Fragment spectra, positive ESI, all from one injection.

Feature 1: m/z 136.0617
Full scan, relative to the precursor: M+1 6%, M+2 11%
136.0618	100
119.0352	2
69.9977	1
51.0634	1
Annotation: Composition C5H6N5+; not identified further. Estimated probability 1.00. Retention 10.0 min. Energy setting: 35.
Annotated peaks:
- 119.0352 C5H3N4+ loss of NH3
- 136.0618 precursor

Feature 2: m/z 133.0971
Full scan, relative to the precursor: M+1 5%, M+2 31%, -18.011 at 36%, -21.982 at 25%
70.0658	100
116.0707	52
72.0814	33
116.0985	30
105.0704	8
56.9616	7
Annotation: Ion C5H13N2O2+, likely [M+H]+ of C5H12N2O2; structure open. Class: Carboxylic acids and derivatives. Estimated probability 0.85. Retention 11.6 min. Energy setting: 35.
Annotated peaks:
- 70.0658 C4H8N+ loss of CH5NO2
- 72.0814 C4H10N+ loss of CH3NO2
- 116.0707 C5H10NO2+ loss of NH3
Possible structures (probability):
- Ornithine, NCCCC(N)C(=O)O as [M+H]+ 0.30
- Proline, O=C(O)C1CCCN1 as [M+NH4]+ 0.09
- 2-(1-aminoethylamino)propanoic acid, CC(N)NC(C)C(=O)O as [M+H]+ 0.04
- not listed 0.57

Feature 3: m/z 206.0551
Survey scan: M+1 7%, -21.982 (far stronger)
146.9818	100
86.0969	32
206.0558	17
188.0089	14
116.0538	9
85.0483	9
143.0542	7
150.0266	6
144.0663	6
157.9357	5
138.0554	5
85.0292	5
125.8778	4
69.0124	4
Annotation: Composition C5H14NNaO4P+; not identified further. Another ion of the same compound would help confirm this. Estimated probability 0.98. Retention 8.5 min. Energy setting: 35.
Annotated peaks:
- 86.0969 C5H12N+
- 146.9818 C2H5NaO4P+ loss of C3H9N
- 206.0558 precursor

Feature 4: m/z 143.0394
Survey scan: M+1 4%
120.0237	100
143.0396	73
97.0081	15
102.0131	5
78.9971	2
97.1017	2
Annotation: No confident match or formula. Retention 20.8 min. Energy setting: 35.

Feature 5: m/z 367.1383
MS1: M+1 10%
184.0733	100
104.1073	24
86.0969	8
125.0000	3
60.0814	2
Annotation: Composition C10H29N2O8P2+; not identified further. Another ion of the same compound would help confirm this. Estimated probability 0.98. Retention 8.4 min. Energy setting: 35.
Annotated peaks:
- 86.0969 C5H12N+
- 104.1073 C5H14NO+
- 184.0733 C5H15NO4P+

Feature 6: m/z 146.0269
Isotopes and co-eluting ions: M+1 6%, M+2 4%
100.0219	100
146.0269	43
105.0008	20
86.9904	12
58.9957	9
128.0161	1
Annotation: Composition C5H8NO2S+; not identified further. Class: Carboxylic acids and derivatives. Estimated probability 1.00. Retention 8.5 min. Energy setting: 35.
Annotated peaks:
- 58.9957 C2H3S+ loss of C3H5NO2
- 86.9904 C3H3OS+ loss of C2H5NO
- 100.0219 C4H6NS+ loss of CH2O2
- 105.0008 C3H5O2S+ loss of C2H3N
- 146.0269 precursor

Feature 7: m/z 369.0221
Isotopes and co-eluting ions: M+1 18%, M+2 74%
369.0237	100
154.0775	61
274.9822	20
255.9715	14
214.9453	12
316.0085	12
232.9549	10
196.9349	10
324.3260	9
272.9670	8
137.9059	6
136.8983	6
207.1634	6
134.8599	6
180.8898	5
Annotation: Unassigned. Retention 24.7 min. Energy setting: 35.

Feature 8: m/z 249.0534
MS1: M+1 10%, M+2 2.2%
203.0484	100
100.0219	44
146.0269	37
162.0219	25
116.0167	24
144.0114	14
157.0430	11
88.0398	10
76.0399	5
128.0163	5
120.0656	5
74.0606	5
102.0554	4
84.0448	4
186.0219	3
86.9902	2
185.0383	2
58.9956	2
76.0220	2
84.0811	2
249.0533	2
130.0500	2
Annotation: Ion C8H13N2O5S+, likely [M+H]+ of C8H12N2O5S; structure open. Class: Carboxylic acids and derivatives. Estimated probability 0.98. Retention 8.1 min. Energy setting: 35.
Annotated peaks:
- 74.0606 C3H8NO+
- 76.0399 C2H6NO2+
- 88.0398 C3H6NO2+
- 100.0219 C4H6NS+
- 116.0167 C4H6NOS+
- 120.0656 C4H10NO3+
- 128.0163 C5H6NOS+
- 144.0114 C5H6NO2S+
- 146.0269 C5H8NO2S+
- 157.0430 C6H9N2OS+ loss of C2H4O4
- 162.0219 C5H8NO3S+ loss of C3H5NO2
- 203.0484 C7H11N2O3S+ loss of CH2O2
- 249.0533 precursor
Possible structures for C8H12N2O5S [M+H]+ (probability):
- CC1(C(=O)O)NC(C(=O)NCC(=O)O)CS1 (in silico) 0.17
- O=C(O)CNC(=O)C1CSCC(C(=O)O)N1 (in silico) 0.03
- not listed 0.80

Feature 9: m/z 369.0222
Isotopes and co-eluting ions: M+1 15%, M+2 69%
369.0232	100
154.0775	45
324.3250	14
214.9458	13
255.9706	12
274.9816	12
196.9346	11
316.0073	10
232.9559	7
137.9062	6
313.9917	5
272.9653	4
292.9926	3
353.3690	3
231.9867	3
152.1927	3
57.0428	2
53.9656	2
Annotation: Not annotated. Retention 23.5 min. Energy setting: 35.

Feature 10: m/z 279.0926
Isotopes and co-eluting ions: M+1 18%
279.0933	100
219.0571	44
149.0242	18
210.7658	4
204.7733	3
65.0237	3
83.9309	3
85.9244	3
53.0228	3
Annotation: No confident match or formula. Retention 23.8 min. Energy setting: 35.

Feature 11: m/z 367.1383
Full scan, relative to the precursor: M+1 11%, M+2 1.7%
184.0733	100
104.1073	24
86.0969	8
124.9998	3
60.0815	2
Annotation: Composition C10H29N2O8P2+; not identified further. Another ion of the same compound would help confirm this. Estimated probability 0.96. Retention 8.0 min. Energy setting: 35.
Annotated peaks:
- 86.0969 C5H12N+
- 104.1073 C5H14NO+
- 184.0733 C5H15NO4P+

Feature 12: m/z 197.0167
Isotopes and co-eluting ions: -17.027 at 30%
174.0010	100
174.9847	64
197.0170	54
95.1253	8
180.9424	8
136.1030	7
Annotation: Unknown. Retention 20.7 min. Energy setting: 35.

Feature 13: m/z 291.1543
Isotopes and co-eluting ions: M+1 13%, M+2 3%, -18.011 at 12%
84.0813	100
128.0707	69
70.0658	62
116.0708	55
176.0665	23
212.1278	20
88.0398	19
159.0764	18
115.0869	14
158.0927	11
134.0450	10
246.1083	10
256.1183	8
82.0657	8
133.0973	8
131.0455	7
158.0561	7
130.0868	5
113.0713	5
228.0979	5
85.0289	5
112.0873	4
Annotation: Composition C12H23N2O6+; not identified further. Another ion of the same compound would help confirm this. Estimated probability 0.96. Retention 9.5 min. Energy setting: 35.
Annotated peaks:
- 70.0658 C4H8N+
- 82.0657 C5H8N+
- 84.0813 C5H10N+
- 85.0289 C4H5O2+
- 88.0398 C3H6NO2+
- 113.0713 C5H9N2O+
- 115.0869 C5H11N2O+
- 116.0708 C5H10NO2+
- 128.0707 C6H10NO2+
- 130.0868 C6H12NO2+
- 131.0455 C4H7N2O3+
- 133.0973 C5H13N2O2+
- 134.0450 C4H8NO4+
- 159.0764 C6H11N2O3+
- 212.1278 C11H18NO3+ loss of CH5NO3
- 256.1183 C12H18NO5+ loss of H2O + NH3

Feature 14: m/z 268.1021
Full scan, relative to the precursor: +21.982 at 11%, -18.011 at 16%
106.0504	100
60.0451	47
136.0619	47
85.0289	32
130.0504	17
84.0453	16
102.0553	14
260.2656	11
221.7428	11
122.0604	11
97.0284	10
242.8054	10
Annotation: Ion C9H18NO8+, likely [M+H]+ of C9H17NO8; structure open. Estimated probability 0.93. Retention 8.9 min. Energy setting: 35.
Annotated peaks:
- 60.0451 C2H6NO+
- 84.0453 C4H6NO+
- 85.0289 C4H5O2+
- 97.0284 C5H5O2+
- 102.0553 C4H8NO2+
- 106.0504 C3H8NO3+
- 122.0604 C7H8NO+
- 130.0504 C5H8NO3+
Possible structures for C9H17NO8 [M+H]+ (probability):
- O-(alpha-mannosyl)-serine, NC(COC1OC(CO)C(O)C(O)C1O)C(=O)O 0.14
- O=C(O)C(CO)NC1OC(CO)C(O)C(O)C1O 0.14
- not listed 0.72

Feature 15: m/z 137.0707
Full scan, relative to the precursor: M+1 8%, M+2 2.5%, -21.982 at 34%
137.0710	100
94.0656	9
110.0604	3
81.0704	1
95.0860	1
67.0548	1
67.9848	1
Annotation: Composition C7H9N2O+; not identified further. Class: Pyridines and derivatives. Estimated probability 1.00. Retention 11.2 min. Energy setting: 40.
Annotated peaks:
- 67.0548 C5H7+ loss of C2H2N2O
- 81.0704 C6H9+ loss of CN2O
- 94.0656 C6H8N+ loss of HNCO
- 110.0604 C6H8NO+ loss of HCN
- 137.0710 precursor

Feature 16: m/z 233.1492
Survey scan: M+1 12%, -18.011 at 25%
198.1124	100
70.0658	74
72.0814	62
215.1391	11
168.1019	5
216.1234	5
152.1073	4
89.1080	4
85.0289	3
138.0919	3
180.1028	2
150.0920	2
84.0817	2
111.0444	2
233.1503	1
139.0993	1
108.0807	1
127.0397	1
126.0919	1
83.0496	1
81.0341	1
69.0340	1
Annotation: Composition C10H21N2O4+; not identified further. Estimated probability 1.00. Retention 11.5 min. Energy setting: 35.
Annotated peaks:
- 70.0658 C4H8N+
- 72.0814 C4H10N+
- 168.1019 C9H14NO2+ loss of CH7NO2
- 198.1124 C10H16NO3+ loss of H2O + NH3
- 215.1391 C10H19N2O3+ loss of H2O
- 216.1234 C10H18NO4+ loss of NH3
- 233.1503 precursor
Possible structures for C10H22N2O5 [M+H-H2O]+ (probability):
- NCCCCNC1C(O)OC(CO)C(O)C1O (in silico) 0.09
- NCCCCNCC(=O)C(O)C(O)C(O)CO (in silico) 0.04
- not listed 0.87

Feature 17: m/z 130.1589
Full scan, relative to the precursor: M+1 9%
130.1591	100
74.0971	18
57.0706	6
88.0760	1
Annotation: Composition C8H20N+; not identified further. Class: Organonitrogen compounds. Estimated probability 1.00. Retention 27.6 min. Energy setting: 35.
Annotated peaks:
- 57.0706 C4H9+ loss of C4H11N
- 74.0971 C4H12N+ loss of C4H8
- 130.1591 precursor

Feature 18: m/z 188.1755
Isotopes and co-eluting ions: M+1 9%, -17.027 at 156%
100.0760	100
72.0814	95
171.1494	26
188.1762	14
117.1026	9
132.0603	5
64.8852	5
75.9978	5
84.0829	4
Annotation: C9H21N3O, seen as [M+H]+. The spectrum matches N1-Acetylspermidine, CC(=O)NCCCNCCCCN (MSI level 2). Belongs to Carboximidic acids and derivatives. Retention 18.3 min. Energy setting: 35.
Annotated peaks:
- 72.0814 C4H10N+ (*CCCCN)
- 100.0760 C5H10NO+ (*CCCNC(C)=O)
- 117.1026 C5H13N2O+ (*NCCCNC(C)=O)
- 171.1494 C9H19N2O+ loss of NH3
- 188.1762 precursor

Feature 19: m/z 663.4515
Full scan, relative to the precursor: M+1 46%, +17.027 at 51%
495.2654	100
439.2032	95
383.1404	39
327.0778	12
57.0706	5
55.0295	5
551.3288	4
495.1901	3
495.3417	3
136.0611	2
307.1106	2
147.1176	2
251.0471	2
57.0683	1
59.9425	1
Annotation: No confident match or formula. Retention 23.3 min. Energy setting: 35.

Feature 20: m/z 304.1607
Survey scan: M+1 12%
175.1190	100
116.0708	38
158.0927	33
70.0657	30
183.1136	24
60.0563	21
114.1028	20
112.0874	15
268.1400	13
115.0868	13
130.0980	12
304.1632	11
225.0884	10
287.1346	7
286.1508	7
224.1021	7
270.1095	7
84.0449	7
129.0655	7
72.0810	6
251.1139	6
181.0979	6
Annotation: Ion C11H22N5O5+, likely [M+H]+ of C11H21N5O5; structure open. Class: Carboxylic acids and derivatives. Estimated probability 0.99. Retention 10.0 min. Energy setting: 35.
Annotated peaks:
- 70.0657 C4H8N+
- 72.0810 C4H10N+
- 84.0449 C4H6NO+
- 112.0874 C5H10N3+
- 114.1028 C5H12N3+
- 115.0868 C5H11N2O+
- 116.0708 C5H10NO2+
- 129.0655 C5H9N2O2+
- 130.0980 C5H12N3O+
- 158.0927 C6H12N3O2+
- 175.1190 C6H15N4O2+
- 181.0979 C9H13N2O2+
- 183.1136 C9H15N2O2+
- 224.1021 C10H14N3O3+ loss of CH8N2O2
- 225.0884 C10H13N2O4+ loss of CH9N3O
- 251.1139 C11H15N4O3+ loss of 2 H2O + NH3
- 268.1400 C11H18N5O3+ loss of 2 H2O
- 286.1508 C11H20N5O4+ loss of H2O
- 287.1346 C11H19N4O5+ loss of NH3
- 304.1632 precursor
Possible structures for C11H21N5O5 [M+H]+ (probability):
- gamma-Glutamylarginine, N=C(N)NCCCC(NC(=O)CCC(N)C(=O)O)C(=O)O 0.45
- not listed 0.55

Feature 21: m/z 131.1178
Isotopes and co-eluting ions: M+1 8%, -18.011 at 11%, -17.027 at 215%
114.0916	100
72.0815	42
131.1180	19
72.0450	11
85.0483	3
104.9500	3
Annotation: Best structure, with high confidence: N-acetylputrescine, CC(=O)NCCCCN (C6H14N2O, [M+H]+). Class: Carboximidic acids and derivatives. Estimated probability 0.99. Retention 9.1 min. Energy setting: 35.
Annotated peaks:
- 72.0450 C3H6NO+ loss of C3H9N
- 72.0815 C4H10N+ (*CCCCN)
- 114.0916 C6H12NO+ loss of NH3
- 131.1180 precursor
Possible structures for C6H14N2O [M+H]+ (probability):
- N-acetylputrescine, CC(=O)NCCCCN 0.99
- not listed 0.01

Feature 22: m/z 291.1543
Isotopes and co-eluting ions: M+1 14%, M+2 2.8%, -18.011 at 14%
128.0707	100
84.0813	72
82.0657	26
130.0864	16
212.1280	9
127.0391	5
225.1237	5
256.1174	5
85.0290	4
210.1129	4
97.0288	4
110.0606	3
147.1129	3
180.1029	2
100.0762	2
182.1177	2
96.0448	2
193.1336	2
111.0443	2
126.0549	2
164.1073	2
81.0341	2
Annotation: Level 3: related to the [M+H]+ ion of fructosyl-lysine, NC(CCCCNCC(=O)C(O)C(O)C(O)CO)C(=O)O, with -H2O (-18.0106 Da). That gives C12H23N2O6+. The link is tentative. Retention 8.8 min. Energy setting: 35.
Annotated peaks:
- 81.0341 C5H5O+
- 82.0657 C5H8N+
- 84.0813 C5H10N+
- 85.0290 C4H5O2+
- 96.0448 C5H6NO+
- 97.0288 C5H5O2+
- 100.0762 C5H10NO+
- 110.0606 C6H8NO+
- 111.0443 C6H7O2+
- 126.0549 C6H8NO2+
- 127.0391 C6H7O3+
- 128.0707 C6H10NO2+
- 130.0864 C6H12NO2+
- 147.1129 C6H15N2O2+
- 164.1073 C10H14NO+
- 180.1029 C10H14NO2+
- 193.1336 C11H17N2O+ loss of CH6O5
- 210.1129 C11H16NO3+ loss of CH7NO3
- 212.1280 C11H18NO3+ loss of CH5NO3
- 225.1237 C11H17N2O3+ loss of CH6O3

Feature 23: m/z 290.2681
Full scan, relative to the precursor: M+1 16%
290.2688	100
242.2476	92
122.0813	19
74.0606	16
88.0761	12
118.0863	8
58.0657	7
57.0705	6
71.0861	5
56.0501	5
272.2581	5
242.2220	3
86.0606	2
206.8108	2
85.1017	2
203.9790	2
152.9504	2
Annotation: Ion C16H36NO3+, likely [M+H]+ of C16H35NO3; structure open. Class: Organonitrogen compounds. Estimated probability 0.90. Retention 23.1 min. Energy setting: 35.
Annotated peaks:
- 56.0501 C3H6N+
- 57.0705 C4H9+
- 58.0657 C3H8N+
- 71.0861 C5H11+
- 74.0606 C3H8NO+
- 88.0761 C4H10NO+
- 118.0863 C5H12NO2+
- 122.0813 C4H12NO3+
- 242.2476 C15H32NO+ loss of CH4O2
- 272.2581 C16H34NO2+ loss of H2O
- 290.2688 precursor
Possible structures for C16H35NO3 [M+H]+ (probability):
- N,N-bis(2-hydroxyethyl)dodecan-1-amine oxide, CCCCCCCCCCCC[N+]([O-])(CCO)CCO 0.49
- not listed 0.51

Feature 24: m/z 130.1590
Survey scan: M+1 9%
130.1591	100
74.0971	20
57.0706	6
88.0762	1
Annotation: Composition C8H20N+; not identified further. Class: Organonitrogen compounds. Estimated probability 1.00. Retention 27.2 min. Energy setting: 35.
Annotated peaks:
- 57.0706 C4H9+ loss of C4H11N
- 74.0971 C4H12N+ loss of C4H8
- 130.1591 precursor

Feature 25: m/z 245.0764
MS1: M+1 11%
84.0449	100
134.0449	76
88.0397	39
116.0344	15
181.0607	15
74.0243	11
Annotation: Ion C9H13N2O6+, likely [M+H]+ of C9H12N2O6; structure open. Estimated probability 0.93. Retention 10.6 min. Energy setting: 35.
Annotated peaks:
- 74.0243 C2H4NO2+
- 84.0449 C4H6NO+
- 88.0397 C3H6NO2+
- 116.0344 C4H6NO3+
- 134.0449 C4H8NO4+
- 181.0607 C8H9N2O3+ loss of CH2O2 + H2O
Possible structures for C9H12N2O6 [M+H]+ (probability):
- PyroGlu-Asp, O=C(O)CC(NC(=O)C1CCC(=O)N1)C(=O)O 0.55
- not listed 0.45

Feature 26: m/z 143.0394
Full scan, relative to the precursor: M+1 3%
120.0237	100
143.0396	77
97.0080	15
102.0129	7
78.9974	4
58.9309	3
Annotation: No annotation. Retention 22.6 min. Energy setting: 35.

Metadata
Sample origin: Mus musculus
Acquired on: Thermo Q Exactive Orbitrap
Sample: method: HILIC, polarity switching, 13C-glucose tracing; genotype: wild type; material: placenta; chromatography: HILIC; SeQuant ZIC-HILIC (150 x 2.1mm,5um)
Study: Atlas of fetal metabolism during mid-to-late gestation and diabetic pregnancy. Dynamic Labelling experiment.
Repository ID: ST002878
